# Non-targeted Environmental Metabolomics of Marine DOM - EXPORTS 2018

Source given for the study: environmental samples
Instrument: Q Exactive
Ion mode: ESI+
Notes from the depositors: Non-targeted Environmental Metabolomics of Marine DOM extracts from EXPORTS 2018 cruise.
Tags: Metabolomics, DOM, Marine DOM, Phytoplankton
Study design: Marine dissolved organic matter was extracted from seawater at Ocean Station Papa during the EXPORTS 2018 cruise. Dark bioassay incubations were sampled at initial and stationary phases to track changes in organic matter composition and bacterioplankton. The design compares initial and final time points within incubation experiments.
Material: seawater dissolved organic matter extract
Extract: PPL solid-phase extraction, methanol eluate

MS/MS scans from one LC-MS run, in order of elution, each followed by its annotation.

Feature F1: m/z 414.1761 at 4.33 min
287.1278 (37) [C17H19O4+]; 301.1070 (21) [C17H17O5+]; 305.1381 (22) [C17H21O5+]; 315.1226 (42) [C18H19O5+ (loss of CH9NO4)]; 319.1180 (25) [C17H19O6+ (loss of C2H9NO3)]; 333.1334 (63) [C18H21O6+ (loss of CH7NO3)]; 343.1172 (26) [C19H19O6+ (loss of H9NO3)]; 351.1440 (40) [C18H23O7+ (loss of CH5NO2)]; 361.1281 (64) [C19H21O7+ (loss of 2 H2O + NH3)]; 361.1659 (24);
379.1388 (100) [C19H23O8+ (loss of H2O + NH3)]; 379.1774 (22); 397.1497 (56) [C19H25O9+ (loss of NH3)]; 414.1734 (22) [C19H28NO9+ (precursor)]
-> C19H28NO9+; most likely C19H24O9 as [M+NH4]+. No structure assigned. (p = 0.99)

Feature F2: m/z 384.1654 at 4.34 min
215.1070 (21) [C14H15O2+]; 257.1174 (23) [C16H17O3+]; 275.1283 (22) [C16H19O4+]; 285.1129 (30) [C17H17O4+ (loss of CH9NO4)]; 303.1234 (52) [C17H19O5+ (loss of CH7NO3)]; 303.1593 (21); 321.1340 (48) [C17H21O6+ (loss of CH5NO2)]; 331.1182 (56) [C18H19O6+ (loss of 2 H2O + NH3)]; 331.1548 (25); 349.1290 (100) [C18H21O7+ (loss of H2O + NH3)];
349.1666 (34); 366.1595 (21); 367.1404 (71); 384.1694 (24) [C18H26NO8+ (precursor)]
-> C18H26NO8+; most likely C18H22O8 as [M+NH4]+. No structure assigned. (p = 0.96)

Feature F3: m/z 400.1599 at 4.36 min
273.1123 (27) [C16H17O4+]; 291.1225 (25) [C16H19O5+]; 301.1071 (35) [C17H17O5+ (loss of CH9NO4)]; 301.1435 (33); 319.1175 (60) [C17H19O6+ (loss of CH7NO3)]; 319.1541 (35); 329.1388 (24); 337.1280 (56) [C17H21O7+ (loss of CH5NO2)]; 347.1125 (52) [C18H19O7+ (loss of 2 H2O + NH3)]; 347.1497 (44);
365.1227 (100) [C18H21O8+ (loss of H2O + NH3)]; 365.1608 (49); 383.1335 (57) [C18H23O9+ (loss of NH3)]; 383.1719 (22)
-> C18H26NO9+; most likely C18H22O9 as [M+NH4]+. No structure assigned. (p = 0.99)

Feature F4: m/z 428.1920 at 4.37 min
269.1174 (31) [C17H17O3+]; 301.1436 (42) [C18H21O4+]; 329.1385 (62) [C19H21O5+ (loss of CH9NO4)]; 347.1123 (60) [C18H19O7+ (loss of C2H11NO2)]; 347.1496 (64) [C19H23O6+ (loss of CH7NO3)]; 357.1334 (45) [C20H21O6+ (loss of H9NO3)]; 365.1225 (45) [C18H21O8+ (loss of C2H9NO)]; 365.1606 (38) [C19H25O7+ (loss of CH5NO2)]; 375.1061 (40); 375.1442 (94) [C20H23O7+ (loss of 2 H2O + NH3)];
393.1169 (78); 393.1548 (100) [C20H25O8+ (loss of H2O + NH3)]; 411.1267 (43); 411.1748 (48)
-> C20H30NO9+; most likely C20H26O9 as [M+NH4]+. No structure assigned. (p = 0.97)

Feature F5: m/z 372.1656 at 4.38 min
231.1017 (14) [C14H15O3+]; 245.1175 (26) [C15H17O3+]; 263.1279 (20) [C15H19O4+]; 273.1121 (32) [C16H17O4+ (loss of CH9NO4)]; 277.1072 (19) [C15H17O5+ (loss of C2H9NO3)]; 291.1227 (60) [C16H19O5+ (loss of CH7NO3)]; 301.1070 (17) [C17H17O5+ (loss of H9NO3)]; 301.1433 (17); 309.1332 (43) [C16H21O6+ (loss of CH5NO2)]; 319.1176 (55) [C17H19O6+ (loss of 2 H2O + NH3)];
319.1541 (33); 337.1279 (100) [C17H21O7+ (loss of H2O + NH3)]; 337.1650 (19); 355.1387 (50) [C17H23O8+ (loss of NH3)]
-> C17H26NO8+; most likely C17H22O8 as [M+NH4]+. No structure assigned. (p = 0.98)

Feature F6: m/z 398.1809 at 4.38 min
271.1326 (28) [C17H19O3+]; 299.1283 (32) [C18H19O4+ (loss of CH9NO4)]; 317.1018 (22) [C17H17O6+ (loss of C2H11NO2)]; 317.1386 (56) [C18H21O5+ (loss of CH7NO3)]; 334.1316 (18); 335.1122 (20) [C17H19O7+ (loss of C2H9NO)]; 335.1492 (30) [C18H23O6+ (loss of CH5NO2)]; 345.1334 (63) [C19H21O6+ (loss of 2 H2O + NH3)]; 363.1061 (35); 363.1441 (100) [C19H23O7+ (loss of H2O + NH3)];
380.1304 (21); 381.1164 (19); 381.1557 (65); 398.1832 (34) [C19H28NO8+ (precursor)]
-> C19H28NO8+; most likely C19H24O8 as [M+NH4]+. No structure assigned. (p = 0.98)

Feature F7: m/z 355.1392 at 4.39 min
187.1115 (36) [C13H15O+]; 189.0910 (41) [C12H13O2+]; 203.1066 (46) [C13H15O2+]; 217.1218 (39) [C14H17O2+]; 227.1069 (37) [C15H15O2+]; 231.1013 (55) [C14H15O3+]; 245.1174 (74) [C15H17O3+]; 249.1120 (37) [C14H17O4+]; 273.1122 (70) [C16H17O4+ (loss of CH6O4)]; 291.1224 (100) [C16H19O5+ (loss of CH2O2 + H2O)];
309.1339 (48) [C16H21O6+ (loss of CH2O2)]; 319.1185 (74) [C17H19O6+ (loss of 2 H2O)]; 337.1294 (76); 355.1365 (60) [C17H23O8+ (precursor)]
-> C17H23O8+; most likely C17H22O8 as [M+H]+. No structure assigned. (p = 0.95)

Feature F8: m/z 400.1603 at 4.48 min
273.1125 (26) [C16H17O4+]; 291.1229 (27) [C16H19O5+]; 301.1070 (40) [C17H17O5+ (loss of CH9NO4)]; 301.1436 (40); 319.1177 (58) [C17H19O6+ (loss of CH7NO3)]; 319.1544 (33); 329.1389 (28); 337.1283 (59) [C17H21O7+ (loss of CH5NO2)]; 347.1124 (57) [C18H19O7+ (loss of 2 H2O + NH3)]; 347.1497 (56);
365.1228 (100) [C18H21O8+ (loss of H2O + NH3)]; 365.1605 (62); 383.1335 (46) [C18H23O9+ (loss of NH3)]; 383.1715 (31)
-> C18H26NO9+; most likely C18H22O9 as [M+NH4]+. No structure assigned. (p = 0.98)

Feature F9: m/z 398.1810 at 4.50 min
229.1227 (20) [C15H17O2+]; 271.1329 (29) [C17H19O3+]; 299.1281 (33) [C18H19O4+ (loss of CH9NO4)]; 317.1388 (47) [C18H21O5+ (loss of CH7NO3)]; 327.1228 (20) [C19H19O5+ (loss of H9NO3)]; 335.1123 (18) [C17H19O7+ (loss of C2H9NO)]; 335.1493 (38) [C18H23O6+ (loss of CH5NO2)]; 345.1336 (60) [C19H21O6+ (loss of 2 H2O + NH3)]; 363.1065 (29); 363.1440 (100) [C19H23O7+ (loss of H2O + NH3)];
380.1289 (16); 381.1163 (22); 381.1550 (60) [C19H25O8+ (loss of NH3)]; 398.1804 (25) [C19H28NO8+ (precursor)]
-> C19H28NO8+; most likely C19H24O8 as [M+NH4]+. No structure assigned. (p = 0.97)

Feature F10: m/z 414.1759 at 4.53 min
85.0286 (38) [C4H5O2+]; 185.0266 (24); 186.0301 (26); 204.0410 (30) [C11H8O4+•]; 287.1278 (30) [C17H19O4+]; 315.1228 (42) [C18H19O5+ (loss of CH9NO4)]; 319.1177 (24) [C17H19O6+ (loss of C2H9NO3)]; 333.1335 (55) [C18H21O6+ (loss of CH7NO3)]; 343.1172 (27) [C19H19O6+ (loss of H9NO3)]; 351.1436 (42) [C18H23O7+ (loss of CH5NO2)];
361.1282 (58) [C19H21O7+ (loss of 2 H2O + NH3)]; 361.1655 (27); 379.1389 (100) [C19H23O8+ (loss of H2O + NH3)]; 397.1489 (42) [C19H25O9+ (loss of NH3)]
-> Composition C19H28NO9+; not identified further. (p = 1.00)

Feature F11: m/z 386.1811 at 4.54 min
245.1173 (21) [C15H17O3+]; 259.1332 (24) [C16H19O3+]; 287.1279 (45) [C17H19O4+ (loss of CH9NO4)]; 291.1228 (21) [C16H19O5+ (loss of C2H9NO3)]; 305.1021 (26) [C16H17O6+ (loss of C2H11NO2)]; 305.1382 (58) [C17H21O5+ (loss of CH7NO3)]; 315.1232 (25) [C18H19O5+ (loss of H9NO3)]; 323.1124 (25) [C16H19O7+ (loss of C2H9NO)]; 323.1493 (38) [C17H23O6+ (loss of CH5NO2)]; 333.1335 (76) [C18H21O6+ (loss of 2 H2O + NH3)];
351.1068 (41); 351.1442 (100) [C18H23O7+ (loss of H2O + NH3)]; 369.1167 (22); 369.1547 (52) [C18H25O8+ (loss of NH3)]
-> C18H28NO8+; most likely C18H24O8 as [M+NH4]+. No structure assigned. (p = 0.96)

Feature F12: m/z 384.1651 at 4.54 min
173.0808 (23) [C8H13O4+]; 257.1177 (25) [C16H17O3+]; 275.1278 (27) [C16H19O4+]; 285.1121 (29) [C17H17O4+ (loss of CH9NO4)]; 303.1228 (67) [C17H19O5+ (loss of CH7NO3)]; 303.1590 (23); 321.1337 (49) [C17H21O6+ (loss of CH5NO2)]; 331.1172 (47) [C18H19O6+ (loss of 2 H2O + NH3)]; 331.1544 (32); 349.1281 (100) [C18H21O7+ (loss of H2O + NH3)];
349.1655 (38); 367.1390 (73) [C18H23O8+ (loss of NH3)]; 367.1764 (23); 384.1654 (22) [C18H26NO8+ (precursor)]
-> Composition C18H26NO8+; not identified further. (p = 1.00)

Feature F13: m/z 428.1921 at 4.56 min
287.1280 (31) [C17H19O4+]; 301.1433 (38) [C18H21O4+]; 329.1385 (64) [C19H21O5+ (loss of CH9NO4)]; 347.1120 (41) [C18H19O7+ (loss of C2H11NO2)]; 347.1495 (73) [C19H23O6+ (loss of CH7NO3)]; 357.1334 (37) [C20H21O6+ (loss of H9NO3)]; 365.1225 (38) [C18H21O8+ (loss of C2H9NO)]; 365.1605 (41) [C19H25O7+ (loss of CH5NO2)]; 375.1057 (38); 375.1443 (82) [C20H23O7+ (loss of 2 H2O + NH3)];
393.1164 (59); 393.1549 (100) [C20H25O8+ (loss of H2O + NH3)]; 411.1255 (28); 411.1723 (50)
-> C20H30NO9+; most likely C20H26O9 as [M+NH4]+. No structure assigned. (p = 0.98)

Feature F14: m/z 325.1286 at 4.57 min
89.0599 (100) [C4H9O2+]; 133.0860 (94) [C6H13O3+]; 173.0966 (28) [C12H13O+]; 191.1066 (24) [C12H15O2+]; 215.1069 (35) [C14H15O2+]; 219.1019 (32) [C13H15O3+]; 233.1167 (31) [C14H17O3+ (loss of C2H4O4)]; 243.1014 (27) [C15H15O3+ (loss of CH6O4)]; 261.1125 (47) [C15H17O4+ (loss of CH2O2 + H2O)]; 279.1218 (33);
289.1075 (38) [C16H17O5+ (loss of 2 H2O)]; 307.1185 (59) [C16H19O6+ (loss of H2O)]; 307.1570 (26); 325.1274 (60) [C16H21O7+ (precursor)]
-> Composition C16H21O7+; not identified further. (p = 1.00)

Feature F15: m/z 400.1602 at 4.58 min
273.1123 (31) [C16H17O4+]; 291.1229 (27) [C16H19O5+]; 301.1070 (32) [C17H17O5+ (loss of CH9NO4)]; 301.1431 (37); 319.1177 (60) [C17H19O6+ (loss of CH7NO3)]; 319.1542 (44); 329.1381 (27); 337.1278 (61) [C17H21O7+ (loss of CH5NO2)]; 347.1121 (54) [C18H19O7+ (loss of 2 H2O + NH3)]; 347.1496 (69);
365.1225 (100) [C18H21O8+ (loss of H2O + NH3)]; 365.1605 (68); 383.1330 (52) [C18H23O9+ (loss of NH3)]; 383.1711 (29)
-> C18H26NO9+; most likely C18H22O9 as [M+NH4]+. No structure assigned. (p = 0.98)

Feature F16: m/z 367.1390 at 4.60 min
215.1068 (37) [C14H15O2+]; 229.1226 (32) [C15H17O2+]; 257.1170 (41) [C16H17O3+]; 275.1279 (31) [C16H19O4+ (loss of C2H4O4)]; 285.1125 (40) [C17H17O4+ (loss of CH6O4)]; 285.1484 (30); 303.1232 (65) [C17H19O5+ (loss of CH2O2 + H2O)]; 321.1342 (33) [C17H21O6+ (loss of CH2O2)]; 331.1178 (41) [C18H19O6+ (loss of 2 H2O)]; 331.1549 (34);
335.1240 (53); 349.1292 (65) [C18H21O7+ (loss of H2O)]; 349.1678 (33); 367.1382 (100) [C18H23O8+ (precursor)]
-> C18H23O8+; most likely C18H22O8 as [M+H]+. No structure assigned. (p = 0.96)

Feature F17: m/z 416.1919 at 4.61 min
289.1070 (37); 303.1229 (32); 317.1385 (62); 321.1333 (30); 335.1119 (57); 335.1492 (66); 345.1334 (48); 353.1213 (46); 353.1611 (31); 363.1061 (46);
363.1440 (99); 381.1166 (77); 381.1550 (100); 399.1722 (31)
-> No annotation.

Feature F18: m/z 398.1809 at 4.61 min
257.1172 (18) [C16H17O3+]; 271.1329 (28) [C17H19O3+]; 289.1435 (22) [C17H21O4+]; 299.1280 (37) [C18H19O4+ (loss of CH9NO4)]; 317.1018 (23) [C17H17O6+ (loss of C2H11NO2)]; 317.1385 (63) [C18H21O5+ (loss of CH7NO3)]; 327.1228 (24) [C19H19O5+ (loss of H9NO3)]; 335.1115 (19); 335.1491 (43) [C18H23O6+ (loss of CH5NO2)]; 345.1333 (59) [C19H21O6+ (loss of 2 H2O + NH3)];
363.1057 (22); 363.1441 (100) [C19H23O7+ (loss of H2O + NH3)]; 381.1551 (70) [C19H25O8+ (loss of NH3)]; 398.1800 (26) [C19H28NO8+ (precursor)]
-> C19H28NO8+; most likely C19H24O8 as [M+NH4]+. No structure assigned. (p = 0.97)

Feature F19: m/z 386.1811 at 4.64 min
245.1172 (18) [C15H17O3+]; 259.1330 (23) [C16H19O3+]; 277.1438 (18) [C16H21O4+]; 287.1280 (37) [C17H19O4+ (loss of CH9NO4)]; 291.1227 (21) [C16H19O5+ (loss of C2H9NO3)]; 305.1024 (19) [C16H17O6+ (loss of C2H11NO2)]; 305.1382 (57) [C17H21O5+ (loss of CH7NO3)]; 315.1225 (22) [C18H19O5+ (loss of H9NO3)]; 323.1123 (22) [C16H19O7+ (loss of C2H9NO)]; 323.1490 (36) [C17H23O6+ (loss of CH5NO2)];
333.1332 (65) [C18H21O6+ (loss of 2 H2O + NH3)]; 351.1067 (31); 351.1440 (100) [C18H23O7+ (loss of H2O + NH3)]; 369.1547 (45) [C18H25O8+ (loss of NH3)]
-> C18H28NO8+; most likely C18H24O8 as [M+NH4]+. No structure assigned. (p = 0.97)

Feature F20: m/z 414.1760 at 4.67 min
287.1281 (33) [C17H19O4+]; 305.1383 (23) [C17H21O5+]; 315.1225 (38) [C18H19O5+ (loss of CH9NO4)]; 315.1593 (19); 319.1176 (23) [C17H19O6+ (loss of C2H9NO3)]; 333.1330 (60) [C18H21O6+ (loss of CH7NO3)]; 337.1284 (19) [C17H21O7+ (loss of C2H7NO2)]; 343.1176 (22) [C19H19O6+ (loss of H9NO3)]; 351.1439 (42) [C18H23O7+ (loss of CH5NO2)]; 361.1279 (54) [C19H21O7+ (loss of 2 H2O + NH3)];
361.1655 (31); 379.1388 (100) [C19H23O8+ (loss of H2O + NH3)]; 379.1773 (23); 397.1478 (42)
-> C19H28NO9+; most likely C19H24O9 as [M+NH4]+. No structure assigned. (p = 0.99)

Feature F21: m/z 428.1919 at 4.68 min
301.1435 (27) [C18H21O4+]; 311.1276 (28) [C19H19O4+]; 315.1228 (26) [C18H19O5+]; 329.1384 (48) [C19H21O5+ (loss of CH9NO4)]; 333.1333 (26) [C18H21O6+ (loss of C2H9NO3)]; 347.1118 (29) [C18H19O7+ (loss of C2H11NO2)]; 347.1491 (60) [C19H23O6+ (loss of CH7NO3)]; 357.1334 (38) [C20H21O6+ (loss of H9NO3)]; 365.1224 (28) [C18H21O8+ (loss of C2H9NO)]; 365.1603 (31) [C19H25O7+ (loss of CH5NO2)];
375.1441 (67) [C20H23O7+ (loss of 2 H2O + NH3)]; 393.1161 (41); 393.1548 (100) [C20H25O8+ (loss of H2O + NH3)]; 411.1711 (45)
-> C20H30NO9+; most likely C20H26O9 as [M+NH4]+. No structure assigned. (p = 0.99)

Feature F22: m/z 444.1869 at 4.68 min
87.0441 (20) [C4H7O2+]; 257.1176 (20); 299.1280 (25) [C18H19O4+]; 303.1232 (25) [C17H19O5+]; 317.1387 (29) [C18H21O5+]; 327.1223 (21) [C19H19O5+]; 331.1168 (25) [C18H19O6+]; 345.1334 (49) [C19H21O6+ (loss of CH9NO4)]; 363.1439 (61) [C19H23O7+ (loss of CH7NO3)]; 373.1260 (30);
381.1575 (29); 391.1376 (90); 409.1493 (100) [C20H25O9+ (loss of H2O + NH3)]; 427.1633 (30)
-> C20H30NO10+; most likely C20H26O10 as [M+NH4]+. No structure assigned. (p = 0.97)

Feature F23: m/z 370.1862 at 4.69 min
229.1225 (25) [C15H17O2+]; 243.1384 (28) [C16H19O2+]; 261.1121 (25) [C15H17O4+]; 271.1330 (38) [C17H19O3+ (loss of CH9NO4)]; 289.1072 (40) [C16H17O5+ (loss of C2H11NO2)]; 289.1435 (53) [C17H21O4+ (loss of CH7NO3)]; 307.1178 (45) [C16H19O6+ (loss of C2H9NO)]; 307.1543 (38) [C17H23O5+ (loss of CH5NO2)]; 317.1021 (33); 317.1382 (65) [C18H21O5+ (loss of 2 H2O + NH3)];
335.1121 (80); 335.1492 (100) [C18H23O6+ (loss of H2O + NH3)]; 353.1227 (60); 353.1603 (67) [C18H25O7+ (loss of NH3)]
-> C18H28NO7+; most likely C18H24O7 as [M+NH4]+. No structure assigned. (p = 1.00)

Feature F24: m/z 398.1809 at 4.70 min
229.1226 (20) [C15H17O2+]; 271.1331 (28) [C17H19O3+]; 275.1277 (19) [C16H19O4+]; 289.1436 (27) [C17H21O4+]; 299.1278 (32) [C18H19O4+ (loss of CH9NO4)]; 303.1232 (19) [C17H19O5+ (loss of C2H9NO3)]; 317.1385 (66) [C18H21O5+ (loss of CH7NO3)]; 327.1225 (24) [C19H19O5+ (loss of H9NO3)]; 335.1491 (46) [C18H23O6+ (loss of CH5NO2)]; 345.1334 (62) [C19H21O6+ (loss of 2 H2O + NH3)];
363.1063 (25); 363.1440 (100) [C19H23O7+ (loss of H2O + NH3)]; 363.1819 (19); 381.1549 (77) [C19H25O8+ (loss of NH3)]
-> C19H28NO8+; most likely C19H24O8 as [M+NH4]+. No structure assigned. (p = 0.97)

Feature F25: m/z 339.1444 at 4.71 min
145.1013 (34) [C11H13+]; 173.0962 (39) [C12H13O+]; 187.1120 (45) [C13H15O+]; 215.1067 (54) [C14H15O2+]; 229.1227 (51) [C15H17O2+]; 247.1326 (36) [C15H19O3+ (loss of C2H4O4)]; 257.1171 (53) [C16H17O3+ (loss of CH6O4)]; 261.0858 (36); 275.1278 (84) [C16H19O4+ (loss of CH2O2 + H2O)]; 293.1388 (51) [C16H21O5+ (loss of CH2O2)];
303.1235 (50) [C17H19O5+ (loss of 2 H2O)]; 321.1029 (41); 321.1356 (72); 339.1438 (100) [C17H23O7+ (precursor)]
-> C17H23O7+; most likely C17H22O7 as [M+H]+. No structure assigned. (p = 0.94)

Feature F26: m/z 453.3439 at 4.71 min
100.1121 (22) [C6H14N+]; 128.0707 (2) [C6H10NO2+]; 139.0866 (3) [C7H11N2O+]; 182.1540 (7) [C11H20NO+]; 209.1649 (25) [C12H21N2O+]; 210.1489 (22) [C12H20NO2+]; 226.1915 (8) [C12H24N3O+]; 228.1591 (2) [C12H22NO3+]; 326.2806 (5) [C18H36N3O2+]; 336.2287 (9) [C18H30N3O3+];
417.1555 (2); 435.1721 (2); 435.3331 (33) [C24H43N4O3+ (loss of H2O)]; 453.3437 (100) [C24H45N4O4+ (precursor)]
-> Composition C24H45N4O4+; not identified further. (p = 1.00)

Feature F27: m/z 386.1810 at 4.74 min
89.0598 (100) [C4H9O2+]; 117.0910 (47) [C6H13O2+]; 133.0860 (40) [C6H13O3+]; 177.1122 (25) [C8H17O4+]; 195.1226 (47) [C8H19O5+]; 253.1646 (17); 287.1280 (26) [C17H19O4+ (loss of CH9NO4)]; 305.1382 (41) [C17H21O5+ (loss of CH7NO3)]; 315.1227 (17) [C18H19O5+ (loss of H9NO3)]; 323.1490 (26) [C17H23O6+ (loss of CH5NO2)];
333.1334 (41) [C18H21O6+ (loss of 2 H2O + NH3)]; 351.1439 (68) [C18H23O7+ (loss of H2O + NH3)]; 369.1543 (32) [C18H25O8+ (loss of NH3)]; 369.2475 (23)
-> C18H28NO8+; most likely C18H24O8 as [M+NH4]+. No structure assigned. (p = 0.97)

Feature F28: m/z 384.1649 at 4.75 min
140.1434 (29); 257.1174 (25) [C16H17O3+]; 275.1283 (29) [C16H19O4+]; 285.1121 (30) [C17H17O4+ (loss of CH9NO4)]; 303.1226 (65) [C17H19O5+ (loss of CH7NO3)]; 303.1585 (27); 321.1332 (55) [C17H21O6+ (loss of CH5NO2)]; 331.1172 (48) [C18H19O6+ (loss of 2 H2O + NH3)]; 331.1540 (39); 349.1281 (100) [C18H21O7+ (loss of H2O + NH3)];
349.1652 (49); 367.1387 (75) [C18H23O8+ (loss of NH3)]; 367.1763 (25); 384.1688 (29) [C18H26NO8+ (precursor)]
-> Composition C18H26NO8+; not identified further. (p = 1.00)

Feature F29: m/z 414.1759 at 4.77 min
287.1276 (27) [C17H19O4+]; 305.1381 (20) [C17H21O5+]; 315.1224 (34) [C18H19O5+ (loss of CH9NO4)]; 315.1586 (20); 319.1176 (21) [C17H19O6+ (loss of C2H9NO3)]; 333.1328 (58) [C18H21O6+ (loss of CH7NO3)]; 333.1697 (20); 343.1544 (21); 351.1438 (44) [C18H23O7+ (loss of CH5NO2)]; 361.1278 (63) [C19H21O7+ (loss of 2 H2O + NH3)];
361.1653 (35); 379.1383 (100) [C19H23O8+ (loss of H2O + NH3)]; 379.1771 (29); 397.1485 (53) [C19H25O9+ (loss of NH3)]
-> C19H28NO9+; most likely C19H24O9 as [M+NH4]+. No structure assigned. (p = 0.98)

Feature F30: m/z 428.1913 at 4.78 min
283.1326 (20) [C18H19O3+]; 287.1280 (24) [C17H19O4+]; 301.1433 (30) [C18H21O4+]; 329.1379 (43) [C19H21O5+ (loss of CH9NO4)]; 333.1334 (29) [C18H21O6+ (loss of C2H9NO3)]; 347.1113 (24); 347.1490 (58) [C19H23O6+ (loss of CH7NO3)]; 357.1334 (32) [C20H21O6+ (loss of H9NO3)]; 365.1222 (22) [C18H21O8+ (loss of C2H9NO)]; 365.1600 (33) [C19H25O7+ (loss of CH5NO2)];
375.1440 (71) [C20H23O7+ (loss of 2 H2O + NH3)]; 393.1152 (29); 393.1545 (100) [C20H25O8+ (loss of H2O + NH3)]; 411.1701 (42)
-> C20H30NO9+; most likely C20H26O9 as [M+NH4]+. No structure assigned. (p = 0.98)

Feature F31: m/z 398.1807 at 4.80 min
229.1222 (20) [C15H17O2+]; 257.1173 (23) [C16H17O3+]; 271.1330 (29) [C17H19O3+]; 289.1434 (25) [C17H21O4+]; 299.1277 (37) [C18H19O4+ (loss of CH9NO4)]; 303.1227 (23) [C17H19O5+ (loss of C2H9NO3)]; 317.1385 (63) [C18H21O5+ (loss of CH7NO3)]; 327.1225 (19) [C19H19O5+ (loss of H9NO3)]; 335.1490 (44) [C18H23O6+ (loss of CH5NO2)]; 345.1333 (56) [C19H21O6+ (loss of 2 H2O + NH3)];
345.1700 (21); 363.1441 (100) [C19H23O7+ (loss of H2O + NH3)]; 363.1816 (19); 381.1551 (67) [C19H25O8+ (loss of NH3)]
-> C19H28NO8+; most likely C19H24O8 as [M+NH4]+. No structure assigned. (p = 0.97)

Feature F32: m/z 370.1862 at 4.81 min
243.1376 (22) [C16H19O2+]; 261.1123 (24) [C15H17O4+]; 271.1329 (36) [C17H19O3+ (loss of CH9NO4)]; 289.1074 (37) [C16H17O5+ (loss of C2H11NO2)]; 289.1434 (63) [C17H21O4+ (loss of CH7NO3)]; 299.1284 (21) [C18H19O4+ (loss of H9NO3)]; 307.1176 (36) [C16H19O6+ (loss of C2H9NO)]; 307.1542 (32) [C17H23O5+ (loss of CH5NO2)]; 317.1020 (24); 317.1386 (64) [C18H21O5+ (loss of 2 H2O + NH3)];
335.1122 (71); 335.1494 (100) [C18H23O6+ (loss of H2O + NH3)]; 353.1227 (42); 353.1602 (60) [C18H25O7+ (loss of NH3)]
-> C18H28NO7+; most likely C18H24O7 as [M+NH4]+. No structure assigned. (p = 1.00)

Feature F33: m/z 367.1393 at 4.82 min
215.1072 (32) [C14H15O2+]; 229.1216 (34) [C15H17O2+]; 257.1176 (39) [C16H17O3+]; 275.1277 (35) [C16H19O4+ (loss of C2H4O4)]; 285.1122 (34) [C17H17O4+ (loss of CH6O4)]; 285.1483 (34); 303.1231 (58) [C17H19O5+ (loss of CH2O2 + H2O)]; 303.1589 (30); 321.1339 (40) [C17H21O6+ (loss of CH2O2)]; 331.1174 (40) [C18H19O6+ (loss of 2 H2O)];
331.1547 (35); 349.1285 (67) [C18H21O7+ (loss of H2O)]; 349.1673 (35); 367.1375 (100) [C18H23O8+ (precursor)]
-> Composition C18H23O8+; not identified further. (p = 0.99)
